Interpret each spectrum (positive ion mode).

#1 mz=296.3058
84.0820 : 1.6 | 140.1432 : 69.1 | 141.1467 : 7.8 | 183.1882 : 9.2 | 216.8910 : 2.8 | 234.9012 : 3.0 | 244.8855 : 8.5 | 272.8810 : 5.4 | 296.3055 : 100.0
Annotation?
Composition C18H38N3+; not identified further. Retention 0.6 min.
Peak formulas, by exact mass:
- 140.1432 = C9H18N+
- 296.3055 = C18H38N3+ precursor

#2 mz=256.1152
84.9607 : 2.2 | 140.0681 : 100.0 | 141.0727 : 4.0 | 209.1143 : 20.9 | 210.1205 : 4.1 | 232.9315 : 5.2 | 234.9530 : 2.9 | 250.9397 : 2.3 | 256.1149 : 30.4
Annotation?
Composition C10H19NNaO5+; not identified further. Another ion of the same compound would help confirm this. Retention 2.1 min.
Peak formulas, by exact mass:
- 140.0681 = C5H11NNaO2+
- 256.1149 = C10H19NNaO5+ precursor

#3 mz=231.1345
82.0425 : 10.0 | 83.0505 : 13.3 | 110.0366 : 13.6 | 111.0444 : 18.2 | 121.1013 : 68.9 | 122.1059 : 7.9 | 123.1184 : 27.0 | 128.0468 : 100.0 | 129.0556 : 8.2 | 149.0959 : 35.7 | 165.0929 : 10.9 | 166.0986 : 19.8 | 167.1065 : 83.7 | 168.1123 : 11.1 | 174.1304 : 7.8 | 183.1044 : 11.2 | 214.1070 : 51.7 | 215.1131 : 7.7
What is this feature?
Ion C10H19N2O4+, likely [M+NH4]+ of C10H15NO4; structure open. Retention 3.2 min.
Peak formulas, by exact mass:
- 110.0366 = C6H6O2+•
- 111.0444 = C6H7O2+
- 121.1013 = C9H13+
- 129.0556 = C6H9O3+
- 214.1070 = C10H16NO4+ (NH3 lost)

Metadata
Listed for the study as a whole: Homo sapiens, environmental samples
Mass spectrometer: Orbitrap (Q-Exactive)
Study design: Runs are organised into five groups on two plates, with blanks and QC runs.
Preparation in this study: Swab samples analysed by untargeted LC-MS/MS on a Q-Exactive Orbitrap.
Run details: material: swab
Accession: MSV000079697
